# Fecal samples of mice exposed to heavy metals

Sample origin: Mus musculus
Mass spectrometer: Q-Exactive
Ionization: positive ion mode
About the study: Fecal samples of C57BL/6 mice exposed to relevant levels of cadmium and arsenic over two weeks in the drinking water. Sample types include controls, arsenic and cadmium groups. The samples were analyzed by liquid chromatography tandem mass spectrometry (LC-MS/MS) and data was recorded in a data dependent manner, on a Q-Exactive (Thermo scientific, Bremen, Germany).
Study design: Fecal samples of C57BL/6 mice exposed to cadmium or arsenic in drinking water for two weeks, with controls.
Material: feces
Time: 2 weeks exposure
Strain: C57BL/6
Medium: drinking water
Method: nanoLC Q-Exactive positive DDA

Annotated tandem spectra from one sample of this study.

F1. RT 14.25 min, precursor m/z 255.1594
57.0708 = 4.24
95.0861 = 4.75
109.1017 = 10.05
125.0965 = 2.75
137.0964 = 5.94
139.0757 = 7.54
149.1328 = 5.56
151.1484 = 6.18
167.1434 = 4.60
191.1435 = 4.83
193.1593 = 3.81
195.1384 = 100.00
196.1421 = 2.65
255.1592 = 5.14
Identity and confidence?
The ion is C14H23O4+. (p = 0.99).
Peak assignments: m/z 255.1592 C14H23O4+ (precursor) | m/z 195.1384 C12H19O2+ | m/z 191.1435 C13H19O+ | m/z 167.1434 C11H19O+ | m/z 151.1484 C11H19+ | m/z 149.1328 C11H17+ | m/z 139.0757 C8H11O2+ | m/z 137.0964 C9H13O+ | m/z 109.1017 C8H13+ | m/z 95.0861 C7H11+ | m/z 57.0708 C4H9+

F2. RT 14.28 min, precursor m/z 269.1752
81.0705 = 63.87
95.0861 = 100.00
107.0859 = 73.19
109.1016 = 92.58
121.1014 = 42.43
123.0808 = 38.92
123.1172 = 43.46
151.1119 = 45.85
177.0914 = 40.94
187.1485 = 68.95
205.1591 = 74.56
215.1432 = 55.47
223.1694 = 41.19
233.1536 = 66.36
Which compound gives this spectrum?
The ion is C15H25O4+. (p = 1.00).
Peak assignments: m/z 233.1536 C15H21O2+ | m/z 223.1694 C14H23O2+ | m/z 215.1432 C15H19O+ | m/z 205.1591 C14H21O+ | m/z 187.1485 C14H19+ | m/z 151.1119 C10H15O+ | m/z 123.1172 C9H15+ | m/z 123.0808 C8H11O+ | m/z 121.1014 C9H13+ | m/z 109.1016 C8H13+ | m/z 107.0859 C8H11+ | m/z 95.0861 C7H11+ | m/z 81.0705 C6H9+

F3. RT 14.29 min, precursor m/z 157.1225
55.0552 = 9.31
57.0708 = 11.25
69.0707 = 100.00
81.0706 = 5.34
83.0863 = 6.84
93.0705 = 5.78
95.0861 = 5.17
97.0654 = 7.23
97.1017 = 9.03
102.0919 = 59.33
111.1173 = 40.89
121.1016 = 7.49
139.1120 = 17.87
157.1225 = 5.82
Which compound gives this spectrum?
Ion C9H17O2+, likely [M+H]+ of C9H16O2; structure open. Likely class: Lactones. (p = 0.97).
Peak assignments: m/z 157.1225 C9H17O2+ (precursor) | m/z 139.1120 C9H15O+ | m/z 121.1016 C9H13+ | m/z 111.1173 C8H15+ | m/z 97.1017 C7H13+ | m/z 97.0654 C6H9O+ | m/z 95.0861 C7H11+ | m/z 93.0705 C7H9+ | m/z 83.0863 C6H11+ | m/z 81.0706 C6H9+ | m/z 69.0707 C5H9+ | m/z 57.0708 C4H9+ | m/z 55.0552 C4H7+
Candidates for C9H16O2 [M+H]+, with the chance of each: Delta-nonalactone, CCCCC1CCCC(=O)O1 (5%) | 5-butan-2-yl-3-methyloxolan-2-one, CCC(C)C1CC(C)C(=O)O1 (4%) | 3-methyl-6-propyloxan-2-one, CCCC1CCC(C)C(=O)O1 (4%) | 7-ethyl-3-methyloxepan-2-one, CCC1CCCC(C)C(=O)O1 (4%) | not listed (83%)

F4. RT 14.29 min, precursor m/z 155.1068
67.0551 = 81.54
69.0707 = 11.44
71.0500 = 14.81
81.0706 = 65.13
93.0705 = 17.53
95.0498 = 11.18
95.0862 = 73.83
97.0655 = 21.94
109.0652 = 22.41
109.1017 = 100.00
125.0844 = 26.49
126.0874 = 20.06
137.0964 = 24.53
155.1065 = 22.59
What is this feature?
The ion is C9H15O2+. (p = 1.00).
Peak assignments: m/z 155.1065 C9H15O2+ (precursor) | m/z 137.0964 C9H13O+ | m/z 109.1017 C8H13+ | m/z 109.0652 C7H9O+ | m/z 97.0655 C6H9O+ | m/z 95.0862 C7H11+ | m/z 95.0498 C6H7O+ | m/z 93.0705 C7H9+ | m/z 81.0706 C6H9+ | m/z 71.0500 C4H7O+ | m/z 69.0707 C5H9+ | m/z 67.0551 C5H7+

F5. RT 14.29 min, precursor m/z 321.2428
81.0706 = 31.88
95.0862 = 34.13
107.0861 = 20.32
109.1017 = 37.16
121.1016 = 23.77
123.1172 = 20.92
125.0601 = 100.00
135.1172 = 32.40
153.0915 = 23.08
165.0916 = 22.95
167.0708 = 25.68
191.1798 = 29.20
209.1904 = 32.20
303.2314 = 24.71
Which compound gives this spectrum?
The ion is C20H33O3+. (p = 1.00).
Peak assignments: m/z 209.1904 C14H25O+ | m/z 191.1798 C14H23+ | m/z 167.0708 C9H11O3+ | m/z 165.0916 C10H13O2+ | m/z 153.0915 C9H13O2+ | m/z 135.1172 C10H15+ | m/z 125.0601 C7H9O2+ | m/z 123.1172 C9H15+ | m/z 121.1016 C9H13+ | m/z 109.1017 C8H13+ | m/z 107.0861 C8H11+ | m/z 95.0862 C7H11+ | m/z 81.0706 C6H9+

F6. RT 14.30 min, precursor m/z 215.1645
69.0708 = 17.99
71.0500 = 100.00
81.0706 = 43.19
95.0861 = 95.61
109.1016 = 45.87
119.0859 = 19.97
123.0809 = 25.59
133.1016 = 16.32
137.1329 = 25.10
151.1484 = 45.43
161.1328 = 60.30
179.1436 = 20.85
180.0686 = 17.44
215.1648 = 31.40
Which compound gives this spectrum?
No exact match. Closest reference: 3-Hydroxydecanoic acid, CCCCCCCC(O)CC(=O)O ([M+H]+ 189.1485), shifted by +26.0157 (+C2H2). (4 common, 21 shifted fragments) Formula C12H22O3, [M+H]+. The scaffold is a hypothesis.
Peak assignments: m/z 215.1648 C12H23O3+ (precursor) | m/z 179.1436 C12H19O+ | m/z 161.1328 C12H17+ | m/z 137.1329 C10H17+ | m/z 133.1016 C10H13+ | m/z 119.0859 C9H11+ | m/z 109.1016 C8H13+ | m/z 95.0861 C7H11+ | m/z 81.0706 C6H9+ | m/z 71.0500 C4H7O+ | m/z 69.0708 C5H9+

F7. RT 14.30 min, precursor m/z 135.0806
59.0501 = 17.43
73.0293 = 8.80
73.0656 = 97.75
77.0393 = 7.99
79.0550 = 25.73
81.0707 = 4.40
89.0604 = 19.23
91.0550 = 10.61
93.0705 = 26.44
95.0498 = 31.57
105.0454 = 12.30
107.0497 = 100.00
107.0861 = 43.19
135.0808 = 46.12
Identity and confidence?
The ion is C9H11O+. (p = 1.00).
Peak assignments: m/z 135.0808 C9H11O+ (precursor) | m/z 107.0861 C8H11+ | m/z 107.0497 C7H7O+ | m/z 95.0498 C6H7O+ | m/z 93.0705 C7H9+ | m/z 91.0550 C7H7+ | m/z 81.0707 C6H9+ | m/z 79.0550 C6H7+ | m/z 77.0393 C6H5+ | m/z 59.0501 C3H7O+

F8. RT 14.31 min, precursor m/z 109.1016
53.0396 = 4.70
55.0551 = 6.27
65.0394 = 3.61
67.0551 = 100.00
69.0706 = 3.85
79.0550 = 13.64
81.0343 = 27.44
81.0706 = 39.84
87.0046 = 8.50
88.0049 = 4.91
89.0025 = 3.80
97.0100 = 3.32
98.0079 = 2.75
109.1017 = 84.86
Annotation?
The ion is C8H13+. (p = 0.97).
Peak assignments: m/z 109.1017 C8H13+ (precursor) | m/z 81.0706 C6H9+ | m/z 79.0550 C6H7+ | m/z 67.0551 C5H7+ | m/z 55.0551 C4H7+ | m/z 53.0396 C4H5+

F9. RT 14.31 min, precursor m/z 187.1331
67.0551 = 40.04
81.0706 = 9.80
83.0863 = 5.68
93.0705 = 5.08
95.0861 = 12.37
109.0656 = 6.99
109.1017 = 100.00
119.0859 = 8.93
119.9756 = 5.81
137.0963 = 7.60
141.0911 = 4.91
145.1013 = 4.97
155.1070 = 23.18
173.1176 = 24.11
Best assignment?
The ion is C10H19O3+. (p = 1.00).
Peak assignments: m/z 173.1176 C9H17O3+ | m/z 155.1070 C9H15O2+ | m/z 141.0911 C8H13O2+ | m/z 137.0963 C9H13O+ | m/z 119.0859 C9H11+ | m/z 109.1017 C8H13+ | m/z 109.0656 C7H9O+ | m/z 95.0861 C7H11+ | m/z 93.0705 C7H9+ | m/z 83.0863 C6H11+ | m/z 81.0706 C6H9+ | m/z 67.0551 C5H7+

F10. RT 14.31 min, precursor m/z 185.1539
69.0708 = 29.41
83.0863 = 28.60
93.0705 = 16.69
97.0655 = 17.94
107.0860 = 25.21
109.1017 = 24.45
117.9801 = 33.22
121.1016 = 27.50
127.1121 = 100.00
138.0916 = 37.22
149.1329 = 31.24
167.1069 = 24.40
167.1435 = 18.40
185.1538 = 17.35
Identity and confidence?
Ion C11H21O2+, likely [M+H]+ of C11H20O2; structure open. (p = 0.93).
Peak assignments: m/z 185.1538 C11H21O2+ (precursor) | m/z 167.1435 C11H19O+ | m/z 149.1329 C11H17+ | m/z 127.1121 C8H15O+ | m/z 121.1016 C9H13+ | m/z 109.1017 C8H13+ | m/z 107.0860 C8H11+ | m/z 97.0655 C6H9O+ | m/z 93.0705 C7H9+ | m/z 83.0863 C6H11+ | m/z 69.0708 C5H9+

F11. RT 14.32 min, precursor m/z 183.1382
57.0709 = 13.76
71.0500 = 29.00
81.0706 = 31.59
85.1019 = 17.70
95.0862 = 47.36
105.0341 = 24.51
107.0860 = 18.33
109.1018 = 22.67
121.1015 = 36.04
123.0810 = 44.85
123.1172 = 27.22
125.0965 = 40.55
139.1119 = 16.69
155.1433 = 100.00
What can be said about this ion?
The ion is C11H19O2+. (p = 1.00).
Peak assignments: m/z 155.1433 C10H19O+ | m/z 139.1119 C9H15O+ | m/z 125.0965 C8H13O+ | m/z 123.1172 C9H15+ | m/z 123.0810 C8H11O+ | m/z 121.1015 C9H13+ | m/z 109.1018 C8H13+ | m/z 107.0860 C8H11+ | m/z 95.0862 C7H11+ | m/z 85.1019 C6H13+ | m/z 81.0706 C6H9+ | m/z 71.0500 C4H7O+ | m/z 57.0709 C4H9+
Candidates for C11H20O3 [M+H-H2O]+, with the chance of each: 4-heptanoyl butyric acid, CCCCCCC(=O)CCCC(=O)O (32%) | not listed (68%)

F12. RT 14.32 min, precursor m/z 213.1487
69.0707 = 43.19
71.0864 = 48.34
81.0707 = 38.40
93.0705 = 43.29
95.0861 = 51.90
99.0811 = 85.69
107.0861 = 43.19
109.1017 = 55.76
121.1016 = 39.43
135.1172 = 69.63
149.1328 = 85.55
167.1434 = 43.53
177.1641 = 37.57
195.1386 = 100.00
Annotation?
The ion is C12H21O3+. (p = 1.00).
Peak assignments: m/z 195.1386 C12H19O2+ | m/z 167.1434 C11H19O+ | m/z 149.1328 C11H17+ | m/z 135.1172 C10H15+ | m/z 121.1016 C9H13+ | m/z 109.1017 C8H13+ | m/z 107.0861 C8H11+ | m/z 99.0811 C6H11O+ | m/z 95.0861 C7H11+ | m/z 93.0705 C7H9+ | m/z 81.0707 C6H9+ | m/z 71.0864 C5H11+ | m/z 69.0707 C5H9+

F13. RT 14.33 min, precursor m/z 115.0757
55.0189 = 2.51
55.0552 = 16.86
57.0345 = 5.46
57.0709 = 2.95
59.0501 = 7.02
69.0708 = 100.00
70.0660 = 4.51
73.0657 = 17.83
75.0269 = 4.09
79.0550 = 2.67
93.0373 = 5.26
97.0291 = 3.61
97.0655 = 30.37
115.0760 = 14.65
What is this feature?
Ion C6H11O2+, likely [M+H]+ of C6H10O2; structure open. Likely class: Lactones. (p = 0.99).
Peak assignments: m/z 115.0760 C6H11O2+ (precursor) | m/z 97.0655 C6H9O+ | m/z 73.0657 C4H9O+ | m/z 69.0708 C5H9+ | m/z 59.0501 C3H7O+ | m/z 57.0345 C3H5O+ | m/z 55.0552 C4H7+

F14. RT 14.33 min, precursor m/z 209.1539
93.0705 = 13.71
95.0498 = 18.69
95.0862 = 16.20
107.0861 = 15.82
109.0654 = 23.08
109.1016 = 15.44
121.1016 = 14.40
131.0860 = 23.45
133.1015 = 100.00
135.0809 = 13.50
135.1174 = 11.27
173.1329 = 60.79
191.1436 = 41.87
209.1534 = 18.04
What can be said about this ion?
The ion is C13H21O2+. (p = 1.00).
Peak assignments: m/z 209.1534 C13H21O2+ (precursor) | m/z 191.1436 C13H19O+ | m/z 173.1329 C13H17+ | m/z 135.1174 C10H15+ | m/z 135.0809 C9H11O+ | m/z 133.1015 C10H13+ | m/z 131.0860 C10H11+ | m/z 121.1016 C9H13+ | m/z 109.1016 C8H13+ | m/z 109.0654 C7H9O+ | m/z 107.0861 C8H11+ | m/z 95.0862 C7H11+ | m/z 95.0498 C6H7O+ | m/z 93.0705 C7H9+

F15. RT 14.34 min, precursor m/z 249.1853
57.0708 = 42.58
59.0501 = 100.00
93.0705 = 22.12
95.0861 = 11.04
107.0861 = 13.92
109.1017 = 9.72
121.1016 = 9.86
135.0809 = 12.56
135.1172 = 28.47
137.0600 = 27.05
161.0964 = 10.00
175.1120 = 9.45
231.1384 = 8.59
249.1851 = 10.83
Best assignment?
The ion is C16H25O2+. (p = 0.99).
Peak assignments: m/z 249.1851 C16H25O2+ (precursor) | m/z 175.1120 C12H15O+ | m/z 161.0964 C11H13O+ | m/z 137.0600 C8H9O2+ | m/z 135.1172 C10H15+ | m/z 135.0809 C9H11O+ | m/z 121.1016 C9H13+ | m/z 109.1017 C8H13+ | m/z 107.0861 C8H11+ | m/z 95.0861 C7H11+ | m/z 93.0705 C7H9+ | m/z 59.0501 C3H7O+ | m/z 57.0708 C4H9+

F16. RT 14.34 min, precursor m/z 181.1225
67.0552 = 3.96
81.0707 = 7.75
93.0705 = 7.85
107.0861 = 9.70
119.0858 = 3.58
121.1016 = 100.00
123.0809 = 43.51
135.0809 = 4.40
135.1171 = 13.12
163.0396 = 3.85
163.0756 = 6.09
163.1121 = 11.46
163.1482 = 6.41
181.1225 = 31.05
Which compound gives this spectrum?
The ion is C11H17O2+. (p = 1.00).
Peak assignments: m/z 181.1225 C11H17O2+ (precursor) | m/z 163.1121 C11H15O+ | m/z 135.1171 C10H15+ | m/z 135.0809 C9H11O+ | m/z 123.0809 C8H11O+ | m/z 121.1016 C9H13+ | m/z 107.0861 C8H11+ | m/z 93.0705 C7H9+ | m/z 81.0707 C6H9+

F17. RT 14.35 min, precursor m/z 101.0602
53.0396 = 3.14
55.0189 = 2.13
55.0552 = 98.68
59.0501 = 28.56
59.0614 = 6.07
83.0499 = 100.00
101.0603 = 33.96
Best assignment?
The ion is C5H9O2+. Likely class: Lactones. (p = 1.00).
Peak assignments: m/z 101.0603 C5H9O2+ (precursor) | m/z 83.0499 C5H7O+ | m/z 59.0501 C3H7O+ | m/z 55.0552 C4H7+

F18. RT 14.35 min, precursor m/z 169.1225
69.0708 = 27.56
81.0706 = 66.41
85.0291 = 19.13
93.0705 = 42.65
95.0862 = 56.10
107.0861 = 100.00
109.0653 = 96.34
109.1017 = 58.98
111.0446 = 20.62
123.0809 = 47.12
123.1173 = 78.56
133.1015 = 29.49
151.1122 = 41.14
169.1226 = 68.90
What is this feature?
The ion is C10H17O2+. (p = 1.00).
Peak assignments: m/z 169.1226 C10H17O2+ (precursor) | m/z 151.1122 C10H15O+ | m/z 133.1015 C10H13+ | m/z 123.1173 C9H15+ | m/z 123.0809 C8H11O+ | m/z 111.0446 C6H7O2+ | m/z 109.1017 C8H13+ | m/z 109.0653 C7H9O+ | m/z 107.0861 C8H11+ | m/z 95.0862 C7H11+ | m/z 93.0705 C7H9+ | m/z 85.0291 C4H5O2+ | m/z 81.0706 C6H9+ | m/z 69.0708 C5H9+

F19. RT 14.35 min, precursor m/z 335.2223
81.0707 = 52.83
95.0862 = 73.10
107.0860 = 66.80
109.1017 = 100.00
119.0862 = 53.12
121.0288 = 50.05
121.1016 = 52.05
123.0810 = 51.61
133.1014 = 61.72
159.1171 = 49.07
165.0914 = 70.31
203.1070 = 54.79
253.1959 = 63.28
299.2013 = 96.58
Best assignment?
The ion is C20H31O4+. (p = 1.00).
Peak assignments: m/z 299.2013 C20H27O2+ | m/z 253.1959 C19H25+ | m/z 203.1070 C13H15O2+ | m/z 165.0914 C10H13O2+ | m/z 159.1171 C12H15+ | m/z 133.1014 C10H13+ | m/z 123.0810 C8H11O+ | m/z 121.1016 C9H13+ | m/z 121.0288 C7H5O2+ | m/z 119.0862 C9H11+ | m/z 109.1017 C8H13+ | m/z 107.0860 C8H11+ | m/z 95.0862 C7H11+ | m/z 81.0707 C6H9+

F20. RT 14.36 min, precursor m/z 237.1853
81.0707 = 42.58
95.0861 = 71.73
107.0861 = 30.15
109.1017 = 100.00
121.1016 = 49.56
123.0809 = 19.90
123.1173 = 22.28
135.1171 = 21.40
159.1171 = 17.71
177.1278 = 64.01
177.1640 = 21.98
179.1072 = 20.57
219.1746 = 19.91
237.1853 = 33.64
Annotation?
The ion is C15H25O2+. (p = 1.00).
Peak assignments: m/z 237.1853 C15H25O2+ (precursor) | m/z 219.1746 C15H23O+ | m/z 179.1072 C11H15O2+ | m/z 177.1640 C13H21+ | m/z 177.1278 C12H17O+ | m/z 159.1171 C12H15+ | m/z 135.1171 C10H15+ | m/z 123.1173 C9H15+ | m/z 123.0809 C8H11O+ | m/z 121.1016 C9H13+ | m/z 109.1017 C8H13+ | m/z 107.0861 C8H11+ | m/z 95.0861 C7H11+ | m/z 81.0707 C6H9+

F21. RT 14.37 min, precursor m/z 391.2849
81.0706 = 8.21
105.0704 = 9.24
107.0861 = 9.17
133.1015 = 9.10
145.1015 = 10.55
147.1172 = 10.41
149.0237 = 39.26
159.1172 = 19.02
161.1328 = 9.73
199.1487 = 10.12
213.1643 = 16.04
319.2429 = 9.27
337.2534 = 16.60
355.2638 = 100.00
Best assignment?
Ion C24H39O4+, likely [M+H]+ of C24H38O4; structure open. Likely class: Steroids and steroid derivatives. (p = 0.78).
Peak assignments: m/z 355.2638 C24H35O2+ | m/z 337.2534 C24H33O+ | m/z 319.2429 C24H31+ | m/z 213.1643 C16H21+ | m/z 199.1487 C15H19+ | m/z 161.1328 C12H17+ | m/z 159.1172 C12H15+ | m/z 149.0237 C8H5O3+ | m/z 147.1172 C11H15+ | m/z 145.1015 C11H13+ | m/z 133.1015 C10H13+ | m/z 107.0861 C8H11+ | m/z 105.0704 C8H9+ | m/z 81.0706 C6H9+
Candidates for C24H38O4 [M+H]+, with the chance of each: CC(CCC(=O)O)C1CCC2C3CC(=O)C4CC(O)CCC4(C)C3CCC12C (9%) | 3beta,7beta-Dihydroxychol-5-en-24-oic Acid, CC(CCC(=O)O)C1CCC2C3C(O)C=C4CC(O)CCC4(C)C3CCC12C (5%) | not listed (86%)

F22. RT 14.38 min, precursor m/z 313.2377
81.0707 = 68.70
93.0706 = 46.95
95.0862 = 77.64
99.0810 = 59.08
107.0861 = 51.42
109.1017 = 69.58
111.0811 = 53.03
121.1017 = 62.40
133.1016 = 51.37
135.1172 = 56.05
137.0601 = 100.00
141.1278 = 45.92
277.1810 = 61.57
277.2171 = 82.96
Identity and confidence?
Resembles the [M+H-H2O]+ spectrum of FA 18:2;O3 (m/z 311.2217); the precursor differs by +H2. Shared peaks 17, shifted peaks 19. Ion formula C18H33O4+. Treat the relationship as a lead only.
Peak assignments: m/z 277.2171 C18H29O2+ | m/z 135.1172 C10H15+ | m/z 133.1016 C10H13+ | m/z 121.1017 C9H13+ | m/z 111.0811 C7H11O+ | m/z 109.1017 C8H13+ | m/z 107.0861 C8H11+ | m/z 99.0810 C6H11O+ | m/z 95.0862 C7H11+ | m/z 93.0706 C7H9+ | m/z 81.0707 C6H9+

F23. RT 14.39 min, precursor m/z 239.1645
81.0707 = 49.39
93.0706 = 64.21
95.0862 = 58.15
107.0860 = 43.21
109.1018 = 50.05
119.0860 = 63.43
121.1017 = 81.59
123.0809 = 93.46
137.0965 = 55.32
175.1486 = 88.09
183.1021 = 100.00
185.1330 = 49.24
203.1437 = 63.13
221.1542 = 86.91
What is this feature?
The ion is C14H23O3+. (p = 1.00).
Peak assignments: m/z 221.1542 C14H21O2+ | m/z 203.1437 C14H19O+ | m/z 185.1330 C14H17+ | m/z 183.1021 C10H15O3+ | m/z 175.1486 C13H19+ | m/z 137.0965 C9H13O+ | m/z 123.0809 C8H11O+ | m/z 121.1017 C9H13+ | m/z 119.0860 C9H11+ | m/z 109.1018 C8H13+ | m/z 107.0860 C8H11+ | m/z 95.0862 C7H11+ | m/z 93.0706 C7H9+ | m/z 81.0707 C6H9+

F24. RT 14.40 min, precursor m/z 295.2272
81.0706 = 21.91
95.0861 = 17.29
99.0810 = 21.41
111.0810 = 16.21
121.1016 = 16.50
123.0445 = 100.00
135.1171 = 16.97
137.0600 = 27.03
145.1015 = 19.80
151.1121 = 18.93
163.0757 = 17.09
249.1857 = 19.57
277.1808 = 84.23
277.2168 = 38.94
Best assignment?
The ion is C18H31O3+. (p = 0.99).
Peak assignments: m/z 277.2168 C18H29O2+ | m/z 249.1857 C16H25O2+ | m/z 151.1121 C10H15O+ | m/z 145.1015 C11H13+ | m/z 137.0600 C8H9O2+ | m/z 135.1171 C10H15+ | m/z 123.0445 C7H7O2+ | m/z 121.1016 C9H13+ | m/z 111.0810 C7H11O+ | m/z 99.0810 C6H11O+ | m/z 95.0861 C7H11+ | m/z 81.0706 C6H9+

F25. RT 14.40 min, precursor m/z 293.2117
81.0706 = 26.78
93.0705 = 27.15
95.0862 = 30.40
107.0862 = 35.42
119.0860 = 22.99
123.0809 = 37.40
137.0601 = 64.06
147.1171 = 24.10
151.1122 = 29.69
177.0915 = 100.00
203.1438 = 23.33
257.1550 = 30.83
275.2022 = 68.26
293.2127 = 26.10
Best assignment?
The ion is C18H29O3+. (p = 0.98).
Peak assignments: m/z 293.2127 C18H29O3+ (precursor) | m/z 275.2022 C18H27O2+ | m/z 203.1438 C14H19O+ | m/z 177.0915 C11H13O2+ | m/z 151.1122 C10H15O+ | m/z 147.1171 C11H15+ | m/z 137.0601 C8H9O2+ | m/z 123.0809 C8H11O+ | m/z 119.0860 C9H11+ | m/z 107.0862 C8H11+ | m/z 95.0862 C7H11+ | m/z 93.0705 C7H9+ | m/z 81.0706 C6H9+

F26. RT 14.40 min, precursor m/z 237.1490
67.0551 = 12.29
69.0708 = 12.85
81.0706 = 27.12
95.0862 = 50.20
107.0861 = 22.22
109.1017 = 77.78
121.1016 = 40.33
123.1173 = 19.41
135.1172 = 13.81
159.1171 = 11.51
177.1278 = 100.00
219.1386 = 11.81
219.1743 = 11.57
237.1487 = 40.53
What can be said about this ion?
The ion is C14H21O3+. (p = 0.99).
Peak assignments: m/z 237.1487 C14H21O3+ (precursor) | m/z 219.1386 C14H19O2+ | m/z 177.1278 C12H17O+ | m/z 159.1171 C12H15+ | m/z 135.1172 C10H15+ | m/z 123.1173 C9H15+ | m/z 121.1016 C9H13+ | m/z 109.1017 C8H13+ | m/z 107.0861 C8H11+ | m/z 95.0862 C7H11+ | m/z 81.0706 C6H9+ | m/z 69.0708 C5H9+ | m/z 67.0551 C5H7+

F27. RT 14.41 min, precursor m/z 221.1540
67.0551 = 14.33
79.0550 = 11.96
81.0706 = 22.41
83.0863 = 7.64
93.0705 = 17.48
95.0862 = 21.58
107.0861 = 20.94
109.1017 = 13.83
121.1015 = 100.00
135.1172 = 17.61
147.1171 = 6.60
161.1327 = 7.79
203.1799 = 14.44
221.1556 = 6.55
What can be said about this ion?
The ion is C14H21O2+. (p = 1.00).
Peak assignments: m/z 221.1556 C14H21O2+ (precursor) | m/z 161.1327 C12H17+ | m/z 147.1171 C11H15+ | m/z 135.1172 C10H15+ | m/z 121.1015 C9H13+ | m/z 109.1017 C8H13+ | m/z 107.0861 C8H11+ | m/z 95.0862 C7H11+ | m/z 93.0705 C7H9+ | m/z 83.0863 C6H11+ | m/z 81.0706 C6H9+ | m/z 79.0550 C6H7+ | m/z 67.0551 C5H7+

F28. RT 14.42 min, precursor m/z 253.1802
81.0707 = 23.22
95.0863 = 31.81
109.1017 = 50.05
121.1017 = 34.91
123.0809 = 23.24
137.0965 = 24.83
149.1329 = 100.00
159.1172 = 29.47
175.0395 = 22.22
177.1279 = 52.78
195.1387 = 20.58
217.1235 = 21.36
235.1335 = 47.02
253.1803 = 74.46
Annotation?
The ion is C15H25O3+. (p = 1.00).
Peak assignments: m/z 253.1803 C15H25O3+ (precursor) | m/z 195.1387 C12H19O2+ | m/z 177.1279 C12H17O+ | m/z 159.1172 C12H15+ | m/z 149.1329 C11H17+ | m/z 137.0965 C9H13O+ | m/z 123.0809 C8H11O+ | m/z 121.1017 C9H13+ | m/z 109.1017 C8H13+ | m/z 95.0863 C7H11+ | m/z 81.0707 C6H9+

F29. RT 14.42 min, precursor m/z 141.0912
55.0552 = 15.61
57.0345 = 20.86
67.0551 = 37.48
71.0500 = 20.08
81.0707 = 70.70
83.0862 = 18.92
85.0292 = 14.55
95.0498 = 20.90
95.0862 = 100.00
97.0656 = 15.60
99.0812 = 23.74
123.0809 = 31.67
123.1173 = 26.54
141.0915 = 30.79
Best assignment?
The ion is C8H13O2+. (p = 1.00).
Peak assignments: m/z 141.0915 C8H13O2+ (precursor) | m/z 123.0809 C8H11O+ | m/z 99.0812 C6H11O+ | m/z 97.0656 C6H9O+ | m/z 95.0862 C7H11+ | m/z 95.0498 C6H7O+ | m/z 85.0292 C4H5O2+ | m/z 83.0862 C6H11+ | m/z 81.0707 C6H9+ | m/z 71.0500 C4H7O+ | m/z 67.0551 C5H7+ | m/z 57.0345 C3H5O+ | m/z 55.0552 C4H7+

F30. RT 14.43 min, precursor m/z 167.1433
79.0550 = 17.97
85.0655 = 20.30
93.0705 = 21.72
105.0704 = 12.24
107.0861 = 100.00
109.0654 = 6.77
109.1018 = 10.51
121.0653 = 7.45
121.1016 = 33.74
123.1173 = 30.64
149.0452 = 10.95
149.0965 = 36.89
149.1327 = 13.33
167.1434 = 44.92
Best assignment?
The ion is C11H19O+. (p = 1.00).
Peak assignments: m/z 167.1434 C11H19O+ (precursor) | m/z 149.1327 C11H17+ | m/z 123.1173 C9H15+ | m/z 121.1016 C9H13+ | m/z 109.1018 C8H13+ | m/z 109.0654 C7H9O+ | m/z 107.0861 C8H11+ | m/z 105.0704 C8H9+ | m/z 93.0705 C7H9+ | m/z 85.0655 C5H9O+ | m/z 79.0550 C6H7+

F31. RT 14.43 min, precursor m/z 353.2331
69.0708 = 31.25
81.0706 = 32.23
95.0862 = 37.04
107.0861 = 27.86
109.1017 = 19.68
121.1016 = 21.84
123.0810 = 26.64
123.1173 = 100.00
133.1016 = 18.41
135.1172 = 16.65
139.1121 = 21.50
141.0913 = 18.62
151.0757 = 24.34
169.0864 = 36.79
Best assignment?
Ion C20H33O5+, likely [M+H]+ of C20H32O5; structure open. (p = 0.91).
Peak assignments: m/z 169.0864 C9H13O3+ | m/z 151.0757 C9H11O2+ | m/z 141.0913 C8H13O2+ | m/z 139.1121 C9H15O+ | m/z 135.1172 C10H15+ | m/z 133.1016 C10H13+ | m/z 123.1173 C9H15+ | m/z 123.0810 C8H11O+ | m/z 121.1016 C9H13+ | m/z 109.1017 C8H13+ | m/z 107.0861 C8H11+ | m/z 95.0862 C7H11+ | m/z 81.0706 C6H9+ | m/z 69.0708 C5H9+

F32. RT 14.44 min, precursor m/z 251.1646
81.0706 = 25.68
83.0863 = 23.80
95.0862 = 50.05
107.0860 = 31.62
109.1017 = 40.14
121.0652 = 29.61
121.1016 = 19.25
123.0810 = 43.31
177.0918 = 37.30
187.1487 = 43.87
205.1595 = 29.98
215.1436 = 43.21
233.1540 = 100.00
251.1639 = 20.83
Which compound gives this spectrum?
Ion C15H23O3+, likely [M+H]+ of C15H22O3; structure open. (p = 0.75).
Peak assignments: m/z 251.1639 C15H23O3+ (precursor) | m/z 233.1540 C15H21O2+ | m/z 215.1436 C15H19O+ | m/z 205.1595 C14H21O+ | m/z 187.1487 C14H19+ | m/z 177.0918 C11H13O2+ | m/z 123.0810 C8H11O+ | m/z 121.1016 C9H13+ | m/z 121.0652 C8H9O+ | m/z 109.1017 C8H13+ | m/z 107.0860 C8H11+ | m/z 95.0862 C7H11+ | m/z 83.0863 C6H11+ | m/z 81.0706 C6H9+

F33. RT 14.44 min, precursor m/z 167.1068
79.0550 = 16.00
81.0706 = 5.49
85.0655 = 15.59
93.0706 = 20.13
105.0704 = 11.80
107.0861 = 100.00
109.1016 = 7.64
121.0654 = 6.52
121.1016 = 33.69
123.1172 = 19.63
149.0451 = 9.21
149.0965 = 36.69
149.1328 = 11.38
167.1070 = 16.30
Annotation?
The ion is C10H15O2+. (p = 1.00).
Peak assignments: m/z 167.1070 C10H15O2+ (precursor) | m/z 149.0965 C10H13O+ | m/z 123.1172 C9H15+ | m/z 121.1016 C9H13+ | m/z 121.0654 C8H9O+ | m/z 109.1016 C8H13+ | m/z 107.0861 C8H11+ | m/z 105.0704 C8H9+ | m/z 93.0706 C7H9+ | m/z 85.0655 C5H9O+ | m/z 81.0706 C6H9+ | m/z 79.0550 C6H7+
